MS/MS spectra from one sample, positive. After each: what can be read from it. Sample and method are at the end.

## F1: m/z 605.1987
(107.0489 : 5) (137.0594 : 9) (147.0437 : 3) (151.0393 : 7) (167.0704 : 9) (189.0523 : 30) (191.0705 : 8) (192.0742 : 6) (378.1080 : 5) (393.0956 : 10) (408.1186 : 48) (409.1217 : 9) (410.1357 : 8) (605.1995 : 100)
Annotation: C31H34NaO11+; most likely C31H34O11 as [M+Na]+. No structure assigned. Likely class: 2-arylbenzofuran flavonoids. (p = 0.90). tR 3.6 min.
Candidates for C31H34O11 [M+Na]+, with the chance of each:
buddlenol A, COc1cc(C(O)C(CO)Oc2c(OC)cc(C3Oc4c(OC)cc(C=CC=O)cc4C3CO)cc2OC)ccc1O 0.48
not listed 0.52
Fragment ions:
605.1995: C31H34NaO11+ precursor
191.0705: C11H11O3+
189.0523: C9H10NaO3+
167.0704: C9H11O3+
151.0393: C8H7O3+
147.0437: C9H7O2+
137.0594: C8H9O2+
107.0489: C7H7O+

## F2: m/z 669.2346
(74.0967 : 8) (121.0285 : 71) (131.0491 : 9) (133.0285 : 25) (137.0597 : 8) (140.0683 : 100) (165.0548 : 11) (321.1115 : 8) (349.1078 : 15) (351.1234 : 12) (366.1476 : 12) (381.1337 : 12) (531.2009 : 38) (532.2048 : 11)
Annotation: Unknown. tR 3.6 min.

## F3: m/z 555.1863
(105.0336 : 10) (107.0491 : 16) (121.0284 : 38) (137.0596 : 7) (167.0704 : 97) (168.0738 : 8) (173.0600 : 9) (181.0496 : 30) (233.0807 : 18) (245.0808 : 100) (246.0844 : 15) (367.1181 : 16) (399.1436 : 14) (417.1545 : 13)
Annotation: C29H31O11+; most likely C29H30O11 as [M+H]+. No structure assigned. (p = 0.97). tR 3.6 min.
Fragment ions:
417.1545: C22H25O8+ loss of C7H6O3
399.1436: C22H23O7+ loss of C7H8O4
367.1181: C21H19O6+ loss of C8H12O5
245.0808: C14H13O4+
233.0807: C13H13O4+
181.0496: C9H9O4+
173.0600: C11H9O2+
167.0704: C9H11O3+
137.0596: C8H9O2+
121.0284: C7H5O2+
107.0491: C7H7O+
105.0336: C7H5O+

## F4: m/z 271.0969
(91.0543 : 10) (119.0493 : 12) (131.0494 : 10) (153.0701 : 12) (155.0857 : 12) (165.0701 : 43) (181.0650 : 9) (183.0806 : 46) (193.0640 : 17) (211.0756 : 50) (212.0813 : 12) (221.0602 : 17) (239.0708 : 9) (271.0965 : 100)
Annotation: Composition C16H15O4+; not identified further. Likely class: Stilbenes. (p = 1.00). tR 3.6 min.
Fragment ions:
271.0965: C16H15O4+ precursor
239.0708: C15H11O3+ loss of CH4O
221.0602: C15H9O2+ loss of CH6O2
211.0756: C14H11O2+ loss of C2H4O2
193.0640: C14H9O+ loss of C2H6O3
183.0806: C13H11O+ loss of C3H4O3
181.0650: C13H9O+ loss of C3H6O3
165.0701: C13H9+ loss of C3H6O4
155.0857: C12H11+ loss of C4H4O4
153.0701: C12H9+ loss of C4H6O4
131.0494: C9H7O+ loss of C7H8O3
119.0493: C8H7O+ loss of C8H8O3
91.0543: C7H7+ loss of C9H8O4

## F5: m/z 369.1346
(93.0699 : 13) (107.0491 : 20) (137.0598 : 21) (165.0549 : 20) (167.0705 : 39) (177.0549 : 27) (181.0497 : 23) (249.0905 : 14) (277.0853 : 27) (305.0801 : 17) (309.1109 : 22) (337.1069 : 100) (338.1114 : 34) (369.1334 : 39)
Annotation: Composition C21H21O6+; not identified further. (p = 0.98). tR 3.6 min.
Fragment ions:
369.1334: C21H21O6+ precursor
337.1069: C20H17O5+ loss of CH4O
309.1109: C19H17O4+ loss of C2H4O2
305.0801: C19H13O4+ loss of C2H8O2
277.0853: C18H13O3+ loss of C3H8O3
249.0905: C17H13O2+ loss of C4H8O4
181.0497: C9H9O4+ loss of C12H12O2
177.0549: C10H9O3+ loss of C11H12O3
167.0705: C9H11O3+
165.0549: C9H9O3+
137.0598: C8H9O2+
107.0491: C7H7O+
93.0699: C7H9+

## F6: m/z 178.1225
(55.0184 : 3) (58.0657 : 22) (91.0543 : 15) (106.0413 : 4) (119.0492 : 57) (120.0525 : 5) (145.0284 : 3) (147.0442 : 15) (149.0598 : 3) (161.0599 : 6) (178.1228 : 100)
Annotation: Composition C11H16NO+; not identified further. (p = 1.00). tR 3.7 min.
Candidates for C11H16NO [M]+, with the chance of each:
(2-formylphenyl)methyl-trimethylazanium, C[N+](C)(C)Cc1ccccc1C=O 0.16
trimethyl(phenacyl)azanium, C[N+](C)(C)CC(=O)c1ccccc1 0.09
(3-formylphenyl)methyl-trimethylazanium, C[N+](C)(C)Cc1cccc(C=O)c1 0.06
not listed 0.69
Fragment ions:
178.1228: C11H16NO+ precursor
119.0492: C8H7O+ loss of C3H9N
91.0543: C7H7+ loss of C4H9NO
58.0657: C3H8N+ loss of C8H8O
55.0184: C3H3O+ loss of C8H13N

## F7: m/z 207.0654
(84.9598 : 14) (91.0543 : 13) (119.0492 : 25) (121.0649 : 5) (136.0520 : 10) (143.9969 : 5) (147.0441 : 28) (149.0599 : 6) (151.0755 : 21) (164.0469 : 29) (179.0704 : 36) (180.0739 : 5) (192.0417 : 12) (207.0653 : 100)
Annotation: Composition C11H11O4+; not identified further. (p = 1.00). tR 3.7 min.
Fragment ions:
207.0653: C11H11O4+ precursor
192.0417: C10H8O4+•
179.0704: C10H11O3+ loss of CO
164.0469: C9H8O3+•
151.0755: C9H11O2+ loss of C2O2
149.0599: C9H9O2+ loss of C2H2O2
147.0441: C9H7O2+ loss of C2H4O2
136.0520: C8H8O2+•
121.0649: C8H9O+ loss of C3H2O3
119.0492: C8H7O+ loss of C3H4O3
91.0543: C7H7+ loss of C4H4O4

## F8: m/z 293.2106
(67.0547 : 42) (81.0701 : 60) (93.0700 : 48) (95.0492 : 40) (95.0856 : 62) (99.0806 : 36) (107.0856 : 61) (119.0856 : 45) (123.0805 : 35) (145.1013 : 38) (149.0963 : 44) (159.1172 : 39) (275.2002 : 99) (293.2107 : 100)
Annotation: Composition C18H29O3+; not identified further. Likely class: Fatty Acyls. (p = 1.00). tR 3.7 min.
Fragment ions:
293.2107: C18H29O3+ precursor
275.2002: C18H27O2+ loss of H2O
159.1172: C12H15+ loss of C6H14O3
149.0963: C10H13O+ loss of C8H16O2
145.1013: C11H13+ loss of C7H16O3
123.0805: C8H11O+ loss of C10H18O2
119.0856: C9H11+ loss of C9H18O3
107.0856: C8H11+ loss of C10H18O3
99.0806: C6H11O+ loss of C12H18O2
95.0856: C7H11+ loss of C11H18O3
95.0492: C6H7O+ loss of C12H22O2
93.0700: C7H9+
81.0701: C6H9+
67.0547: C5H7+

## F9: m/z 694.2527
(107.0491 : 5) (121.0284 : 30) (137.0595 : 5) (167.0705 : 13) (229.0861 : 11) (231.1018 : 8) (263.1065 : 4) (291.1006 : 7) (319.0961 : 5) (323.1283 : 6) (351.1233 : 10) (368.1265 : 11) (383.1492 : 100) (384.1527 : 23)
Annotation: C36H40NO13+; most likely C36H36O13 as [M+NH4]+. No structure assigned. (p = 0.92). tR 3.7 min.
Fragment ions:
383.1492: C22H23O6+
368.1265: C24H18NO3+
351.1233: C21H19O5+
323.1283: C20H19O4+
319.0961: C20H15O4+
291.1006: C19H15O3+
263.1065: C18H15O2+
231.1018: C14H15O3+
229.0861: C14H13O3+
167.0705: C9H11O3+
137.0595: C8H9O2+
121.0284: C7H5O2+
107.0491: C7H7O+

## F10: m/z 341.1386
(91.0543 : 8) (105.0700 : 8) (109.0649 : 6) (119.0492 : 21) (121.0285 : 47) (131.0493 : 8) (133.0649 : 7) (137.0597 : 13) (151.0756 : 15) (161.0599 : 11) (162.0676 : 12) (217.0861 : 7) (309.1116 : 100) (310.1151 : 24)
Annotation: Composition C20H21O5+; not identified further. (p = 0.99). tR 3.7 min.
Fragment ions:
309.1116: C19H17O4+ loss of CH4O
217.0861: C13H13O3+ loss of C7H8O2
162.0676: C10H10O2+•
161.0599: C10H9O2+ loss of C10H12O3
151.0756: C9H11O2+ loss of C11H10O3
137.0597: C8H9O2+
133.0649: C9H9O+
131.0493: C9H7O+
121.0285: C7H5O2+
119.0492: C8H7O+
109.0649: C7H9O+
105.0700: C8H9+
91.0543: C7H7+

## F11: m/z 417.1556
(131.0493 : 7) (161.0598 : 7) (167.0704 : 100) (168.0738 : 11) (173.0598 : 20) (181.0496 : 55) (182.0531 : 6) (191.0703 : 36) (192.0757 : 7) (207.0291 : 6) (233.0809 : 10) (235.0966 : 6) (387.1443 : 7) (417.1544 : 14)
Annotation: Composition C22H25O8+; not identified further. Likely class: Furanoid lignans. (p = 1.00). tR 3.7 min.
Fragment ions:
417.1544: C22H25O8+ precursor
387.1443: C21H23O7+ loss of CH2O
235.0966: C13H15O4+ loss of C9H10O4
233.0809: C13H13O4+ loss of C9H12O4
207.0291: C10H7O5+
191.0703: C11H11O3+
181.0496: C9H9O4+
173.0598: C11H9O2+
167.0704: C9H11O3+
161.0598: C10H9O2+
131.0493: C9H7O+

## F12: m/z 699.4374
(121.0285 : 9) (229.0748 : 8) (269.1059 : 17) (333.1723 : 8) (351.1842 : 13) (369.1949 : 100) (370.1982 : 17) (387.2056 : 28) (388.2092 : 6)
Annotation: No annotation. tR 3.8 min.

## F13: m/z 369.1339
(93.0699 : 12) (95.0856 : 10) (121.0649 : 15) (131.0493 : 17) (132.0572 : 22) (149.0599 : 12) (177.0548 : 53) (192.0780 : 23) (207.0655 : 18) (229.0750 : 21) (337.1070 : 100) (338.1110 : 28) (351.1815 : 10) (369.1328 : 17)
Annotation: Composition C21H21O6+; not identified further. (p = 0.98). tR 3.8 min.
Fragment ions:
369.1328: C21H21O6+ precursor
337.1070: C20H17O5+ loss of CH4O
207.0655: C11H11O4+ loss of C10H10O2
192.0780: C11H12O3+•
177.0548: C10H9O3+ loss of C11H12O3
149.0599: C9H9O2+
132.0572: C9H8O+•
131.0493: C9H7O+
121.0649: C8H9O+
95.0856: C7H11+
93.0699: C7H9+

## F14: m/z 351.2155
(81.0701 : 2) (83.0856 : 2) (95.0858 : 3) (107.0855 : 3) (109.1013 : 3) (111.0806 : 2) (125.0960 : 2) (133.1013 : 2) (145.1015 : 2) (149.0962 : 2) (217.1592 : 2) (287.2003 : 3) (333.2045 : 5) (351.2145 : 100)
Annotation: C20H31O5+; most likely C20H30O5 as [M+H]+. No structure assigned. (p = 0.80). tR 3.9 min.
Fragment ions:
351.2145: C20H31O5+ precursor
333.2045: C20H29O4+ loss of H2O
287.2003: C19H27O2+ loss of CH2O2 + H2O
217.1592: C15H21O+ loss of C5H10O4
149.0962: C10H13O+
145.1015: C11H13+
133.1013: C10H13+
125.0960: C8H13O+
111.0806: C7H11O+
109.1013: C8H13+
107.0855: C8H11+
95.0858: C7H11+
83.0856: C6H11+
81.0701: C6H9+

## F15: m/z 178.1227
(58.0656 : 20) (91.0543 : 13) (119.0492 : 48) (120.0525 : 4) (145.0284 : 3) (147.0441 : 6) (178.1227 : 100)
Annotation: Composition C11H16NO+; not identified further. (p = 1.00). tR 3.9 min.
Candidates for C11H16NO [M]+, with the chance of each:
(2-formylphenyl)methyl-trimethylazanium, C[N+](C)(C)Cc1ccccc1C=O 0.16
trimethyl(phenacyl)azanium, C[N+](C)(C)CC(=O)c1ccccc1 0.09
(3-formylphenyl)methyl-trimethylazanium, C[N+](C)(C)Cc1cccc(C=O)c1 0.06
not listed 0.69
Fragment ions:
178.1227: C11H16NO+ precursor
119.0492: C8H7O+ loss of C3H9N
91.0543: C7H7+ loss of C4H9NO
58.0656: C3H8N+ loss of C8H8O

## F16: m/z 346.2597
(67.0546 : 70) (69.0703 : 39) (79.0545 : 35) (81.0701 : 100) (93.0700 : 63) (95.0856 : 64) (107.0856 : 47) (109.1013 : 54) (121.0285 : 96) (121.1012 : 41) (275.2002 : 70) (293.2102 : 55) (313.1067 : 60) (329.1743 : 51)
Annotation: C18H36NO5+; most likely C18H32O5 as [M+NH4]+. No structure assigned. (p = 0.95). tR 3.9 min.
Fragment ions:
293.2102: C18H29O3+ loss of 2 H2O + NH3
275.2002: C18H27O2+ loss of H9NO3
121.1012: C9H13+
121.0285: C7H5O2+
109.1013: C8H13+
107.0856: C8H11+
95.0856: C7H11+
93.0700: C7H9+
81.0701: C6H9+
79.0545: C6H7+
69.0703: C5H9+
67.0546: C5H7+

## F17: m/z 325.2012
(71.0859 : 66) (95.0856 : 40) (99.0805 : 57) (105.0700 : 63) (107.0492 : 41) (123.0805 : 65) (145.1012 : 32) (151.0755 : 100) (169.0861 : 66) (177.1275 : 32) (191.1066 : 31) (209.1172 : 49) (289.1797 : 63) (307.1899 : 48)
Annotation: Composition C18H29O5+; not identified further. (p = 1.00). tR 3.9 min.
Fragment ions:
307.1899: C18H27O4+ loss of H2O
289.1797: C18H25O3+ loss of 2 H2O
209.1172: C12H17O3+ loss of C6H12O2
191.1066: C12H15O2+ loss of C6H14O3
177.1275: C12H17O+ loss of C6H12O4
169.0861: C9H13O3+ loss of C9H16O2
151.0755: C9H11O2+ loss of C9H18O3
145.1012: C11H13+ loss of C7H16O5
123.0805: C8H11O+
107.0492: C7H7O+
105.0700: C8H9+
99.0805: C6H11O+
95.0856: C7H11+
71.0859: C5H11+

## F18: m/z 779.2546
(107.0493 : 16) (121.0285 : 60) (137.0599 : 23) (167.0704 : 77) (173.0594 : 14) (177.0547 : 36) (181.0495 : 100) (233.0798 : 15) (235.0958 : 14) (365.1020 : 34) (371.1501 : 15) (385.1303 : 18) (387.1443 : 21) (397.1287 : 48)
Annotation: No confident match or formula. tR 3.9 min.

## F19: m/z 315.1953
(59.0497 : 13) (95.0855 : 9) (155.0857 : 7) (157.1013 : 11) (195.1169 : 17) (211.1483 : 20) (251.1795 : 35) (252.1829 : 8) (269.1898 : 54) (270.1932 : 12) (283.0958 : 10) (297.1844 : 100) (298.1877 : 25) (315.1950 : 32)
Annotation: Composition C20H27O3+; not identified further. Likely class: Prenol lipids. (p = 1.00). tR 3.9 min.
Fragment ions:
315.1950: C20H27O3+ precursor
297.1844: C20H25O2+ loss of H2O
269.1898: C19H25O+ loss of CH2O2
251.1795: C19H23+ loss of CH2O2 + H2O
211.1483: C16H19+ loss of C4H8O3
195.1169: C15H15+ loss of C5H12O3
157.1013: C12H13+ loss of C8H14O3
155.0857: C12H11+ loss of C8H16O3
95.0855: C7H11+
59.0497: C3H7O+

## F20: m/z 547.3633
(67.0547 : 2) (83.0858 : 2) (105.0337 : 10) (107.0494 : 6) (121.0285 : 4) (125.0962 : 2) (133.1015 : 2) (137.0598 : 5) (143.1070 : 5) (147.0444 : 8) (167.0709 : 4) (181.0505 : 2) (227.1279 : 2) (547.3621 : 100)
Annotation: Best ion formula, uncertain: C32H51O7+. (p = 0.82). tR 4.0 min.
Fragment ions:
547.3621: C32H51O7+ precursor
227.1279: C12H19O4+
181.0505: C9H9O4+
167.0709: C9H11O3+
147.0444: C9H7O2+
143.1070: C8H15O2+
137.0598: C8H9O2+
133.1015: C10H13+
125.0962: C8H13O+
121.0285: C7H5O2+
107.0494: C7H7O+
105.0337: C7H5O+
83.0858: C6H11+
67.0547: C5H7+

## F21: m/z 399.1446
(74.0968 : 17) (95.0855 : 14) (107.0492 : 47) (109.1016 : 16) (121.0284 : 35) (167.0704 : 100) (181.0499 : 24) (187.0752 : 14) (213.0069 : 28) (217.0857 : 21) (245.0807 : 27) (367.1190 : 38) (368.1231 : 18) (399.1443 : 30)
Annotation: Composition C22H23O7+; not identified further. (p = 0.90). tR 4.0 min.
Fragment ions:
399.1443: C22H23O7+ precursor
367.1190: C21H19O6+ loss of CH4O
245.0807: C14H13O4+ loss of C8H10O3
217.0857: C13H13O3+ loss of C9H10O4
187.0752: C12H11O2+
181.0499: C9H9O4+
167.0704: C9H11O3+
121.0284: C7H5O2+
109.1016: C8H13+
107.0492: C7H7O+
95.0855: C7H11+

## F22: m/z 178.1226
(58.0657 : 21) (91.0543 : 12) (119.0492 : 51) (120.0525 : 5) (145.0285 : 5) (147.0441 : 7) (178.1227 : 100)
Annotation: Composition C11H16NO+; not identified further. (p = 1.00). tR 4.0 min.
Candidates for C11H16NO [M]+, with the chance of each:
(2-formylphenyl)methyl-trimethylazanium, C[N+](C)(C)Cc1ccccc1C=O 0.16
trimethyl(phenacyl)azanium, C[N+](C)(C)CC(=O)c1ccccc1 0.09
(3-formylphenyl)methyl-trimethylazanium, C[N+](C)(C)Cc1cccc(C=O)c1 0.06
not listed 0.69
Fragment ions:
178.1227: C11H16NO+ precursor
119.0492: C8H7O+ loss of C3H9N
91.0543: C7H7+ loss of C4H9NO
58.0657: C3H8N+ loss of C8H8O

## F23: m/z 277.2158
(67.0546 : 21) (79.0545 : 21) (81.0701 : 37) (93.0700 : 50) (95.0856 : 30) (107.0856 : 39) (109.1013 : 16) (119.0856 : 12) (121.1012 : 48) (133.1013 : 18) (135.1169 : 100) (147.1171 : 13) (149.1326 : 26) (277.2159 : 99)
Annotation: Composition C18H29O2+; not identified further. Likely class: Fatty Acyls. (p = 1.00). tR 4.1 min.
Fragment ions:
277.2159: C18H29O2+ precursor
149.1326: C11H17+ loss of C7H12O2
147.1171: C11H15+ loss of C7H14O2
135.1169: C10H15+ loss of C8H14O2
133.1013: C10H13+ loss of C8H16O2
121.1012: C9H13+ loss of C9H16O2
119.0856: C9H11+ loss of C9H18O2
109.1013: C8H13+ loss of C10H16O2
107.0856: C8H11+ loss of C10H18O2
95.0856: C7H11+ loss of C11H18O2
93.0700: C7H9+ loss of C11H20O2
81.0701: C6H9+ loss of C12H20O2
79.0545: C6H7+ loss of C12H22O2
67.0546: C5H7+

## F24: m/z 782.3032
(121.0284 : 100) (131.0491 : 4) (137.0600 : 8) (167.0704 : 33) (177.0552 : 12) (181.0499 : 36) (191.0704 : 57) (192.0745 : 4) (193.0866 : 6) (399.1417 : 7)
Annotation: Not annotated. tR 4.1 min.

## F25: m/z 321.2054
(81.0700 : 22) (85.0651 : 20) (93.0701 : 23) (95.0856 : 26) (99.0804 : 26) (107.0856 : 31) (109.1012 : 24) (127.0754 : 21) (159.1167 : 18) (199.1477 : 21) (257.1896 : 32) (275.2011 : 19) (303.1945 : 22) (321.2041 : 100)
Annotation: Composition C19H29O4+; not identified further. (p = 1.00). tR 4.1 min.
Fragment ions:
321.2041: C19H29O4+ precursor
303.1945: C19H27O3+ loss of H2O
275.2011: C18H27O2+ loss of CH2O2
257.1896: C18H25O+ loss of CH2O2 + H2O
199.1477: C15H19+ loss of C4H10O4
159.1167: C12H15+ loss of C7H14O4
127.0754: C7H11O2+ loss of C12H18O2
109.1012: C8H13+
107.0856: C8H11+
99.0804: C6H11O+
95.0856: C7H11+
93.0701: C7H9+
85.0651: C5H9O+
81.0700: C6H9+

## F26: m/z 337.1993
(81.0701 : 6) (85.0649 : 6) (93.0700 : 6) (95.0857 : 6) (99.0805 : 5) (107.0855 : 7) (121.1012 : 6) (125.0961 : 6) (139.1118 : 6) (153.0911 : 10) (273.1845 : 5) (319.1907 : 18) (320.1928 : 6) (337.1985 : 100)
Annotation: No confident match or formula. tR 4.1 min.

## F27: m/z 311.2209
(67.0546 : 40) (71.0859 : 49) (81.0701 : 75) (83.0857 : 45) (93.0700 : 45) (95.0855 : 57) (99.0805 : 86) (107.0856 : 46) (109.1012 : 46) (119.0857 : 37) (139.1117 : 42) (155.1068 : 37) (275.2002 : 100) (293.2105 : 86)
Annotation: Composition C18H31O4+; not identified further. (p = 1.00). tR 4.2 min.
Fragment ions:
293.2105: C18H29O3+ loss of H2O
275.2002: C18H27O2+ loss of 2 H2O
155.1068: C9H15O2+ loss of C9H16O2
139.1117: C9H15O+ loss of C9H16O3
119.0857: C9H11+ loss of C9H20O4
109.1012: C8H13+
107.0856: C8H11+
99.0805: C6H11O+
95.0855: C7H11+
93.0700: C7H9+
83.0857: C6H11+
81.0701: C6H9+
71.0859: C5H11+
67.0546: C5H7+

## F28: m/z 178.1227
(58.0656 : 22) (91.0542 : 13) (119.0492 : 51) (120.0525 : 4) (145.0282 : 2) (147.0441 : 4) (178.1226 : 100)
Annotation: Composition C11H16NO+; not identified further. (p = 1.00). tR 4.2 min.
Candidates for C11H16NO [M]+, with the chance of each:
(2-formylphenyl)methyl-trimethylazanium, C[N+](C)(C)Cc1ccccc1C=O 0.16
trimethyl(phenacyl)azanium, C[N+](C)(C)CC(=O)c1ccccc1 0.09
(3-formylphenyl)methyl-trimethylazanium, C[N+](C)(C)Cc1cccc(C=O)c1 0.06
not listed 0.69
Fragment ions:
178.1226: C11H16NO+ precursor
119.0492: C8H7O+ loss of C3H9N
91.0542: C7H7+ loss of C4H9NO
58.0656: C3H8N+ loss of C8H8O

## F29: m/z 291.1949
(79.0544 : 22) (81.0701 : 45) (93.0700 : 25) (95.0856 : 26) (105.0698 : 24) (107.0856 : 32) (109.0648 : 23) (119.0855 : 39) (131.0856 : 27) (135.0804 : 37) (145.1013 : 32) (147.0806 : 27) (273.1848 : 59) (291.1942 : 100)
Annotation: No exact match. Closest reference: FA 18:2;O3 ([M+H-2H2O]+ 293.2111), shifted by -2.0157 (-H2). (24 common, 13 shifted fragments) Ion formula C18H27O3+. The formula is firmer than the structure. tR 4.2 min.
Fragment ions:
291.1942: C18H27O3+ precursor
273.1848: C18H25O2+ loss of H2O
147.0806: C10H11O+ loss of C8H16O2
145.1013: C11H13+ loss of C7H14O3
135.0804: C9H11O+ loss of C9H16O2
131.0856: C10H11+ loss of C8H16O3
119.0855: C9H11+ loss of C9H16O3
109.0648: C7H9O+ loss of C11H18O2
107.0856: C8H11+ loss of C10H16O3
105.0698: C8H9+ loss of C10H18O3
95.0856: C7H11+ loss of C11H16O3
93.0700: C7H9+ loss of C11H18O3
81.0701: C6H9+
79.0544: C6H7+

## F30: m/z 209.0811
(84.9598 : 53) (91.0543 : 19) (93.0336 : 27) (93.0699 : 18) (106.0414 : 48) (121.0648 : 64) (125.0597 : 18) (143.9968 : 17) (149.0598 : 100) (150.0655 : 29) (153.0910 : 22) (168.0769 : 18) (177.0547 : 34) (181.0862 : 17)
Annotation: Composition C11H13O4+; not identified further. (p = 1.00). tR 4.2 min.
Fragment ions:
181.0862: C10H13O3+ loss of CO
177.0547: C10H9O3+ loss of CH4O
153.0910: C9H13O2+ loss of C2O2
149.0598: C9H9O2+ loss of C2H4O2
125.0597: C7H9O2+ loss of C4H4O2
121.0648: C8H9O+ loss of C3H4O3
106.0414: C7H6O+•
93.0699: C7H9+ loss of C4H4O4
93.0336: C6H5O+ loss of C5H8O3
91.0543: C7H7+ loss of C4H6O4

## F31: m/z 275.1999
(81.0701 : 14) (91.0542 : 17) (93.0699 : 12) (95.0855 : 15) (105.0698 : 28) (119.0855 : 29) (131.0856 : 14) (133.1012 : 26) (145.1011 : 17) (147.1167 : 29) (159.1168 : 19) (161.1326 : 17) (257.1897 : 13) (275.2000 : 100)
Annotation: Composition C18H27O2+; not identified further. Likely class: Fatty Acyls. (p = 1.00). tR 4.4 min.
Fragment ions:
275.2000: C18H27O2+ precursor
257.1897: C18H25O+ loss of H2O
161.1326: C12H17+ loss of C6H10O2
159.1168: C12H15+ loss of C6H12O2
147.1167: C11H15+ loss of C7H12O2
145.1011: C11H13+ loss of C7H14O2
133.1012: C10H13+ loss of C8H14O2
131.0856: C10H11+ loss of C8H16O2
119.0855: C9H11+ loss of C9H16O2
105.0698: C8H9+ loss of C10H18O2
95.0855: C7H11+ loss of C11H16O2
93.0699: C7H9+ loss of C11H18O2
91.0542: C7H7+ loss of C11H20O2
81.0701: C6H9+ loss of C12H18O2

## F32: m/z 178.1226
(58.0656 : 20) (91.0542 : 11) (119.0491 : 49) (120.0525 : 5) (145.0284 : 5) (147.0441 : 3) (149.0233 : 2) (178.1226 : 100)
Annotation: Composition C11H16NO+; not identified further. Likely class: Benzene and substituted derivatives. (p = 1.00). tR 4.4 min.
Candidates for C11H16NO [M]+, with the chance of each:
(3-formylphenyl)methyl-trimethylazanium, C[N+](C)(C)Cc1cccc(C=O)c1 0.34
(2-formylphenyl)methyl-trimethylazanium, C[N+](C)(C)Cc1ccccc1C=O 0.27
trimethyl(phenacyl)azanium, C[N+](C)(C)CC(=O)c1ccccc1 0.16
(4-formylphenyl)methyl-trimethylazanium, C[N+](C)(C)Cc1ccc(C=O)cc1 0.04
not listed 0.19
Fragment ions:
178.1226: C11H16NO+ precursor
119.0491: C8H7O+ loss of C3H9N
91.0542: C7H7+ loss of C4H9NO
58.0656: C3H8N+ loss of C8H8O

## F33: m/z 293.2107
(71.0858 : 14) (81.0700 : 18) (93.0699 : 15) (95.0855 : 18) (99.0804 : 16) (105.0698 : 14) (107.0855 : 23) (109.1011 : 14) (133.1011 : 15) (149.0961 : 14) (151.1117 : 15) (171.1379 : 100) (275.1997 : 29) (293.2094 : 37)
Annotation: Formula only (level 4): ion C18H29O3+; adduct uncertain. tR 4.4 min.
Fragment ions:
293.2094: C18H29O3+ precursor
275.1997: C18H27O2+ loss of H2O
171.1379: C10H19O2+ loss of C8H10O
151.1117: C10H15O+ loss of C8H14O2
149.0961: C10H13O+ loss of C8H16O2
133.1011: C10H13+ loss of C8H16O3
109.1011: C8H13+ loss of C10H16O3
107.0855: C8H11+ loss of C10H18O3
105.0698: C8H9+ loss of C10H20O3
99.0804: C6H11O+ loss of C12H18O2
95.0855: C7H11+ loss of C11H18O3
93.0699: C7H9+
81.0700: C6H9+
71.0858: C5H11+

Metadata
Species: Mus musculus
Mass spectrometer: Q Exactive
Study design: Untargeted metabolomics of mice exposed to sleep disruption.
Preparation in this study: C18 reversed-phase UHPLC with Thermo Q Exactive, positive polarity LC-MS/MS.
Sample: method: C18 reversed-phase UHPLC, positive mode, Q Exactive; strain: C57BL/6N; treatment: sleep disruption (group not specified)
Project: ONR MouseStudy
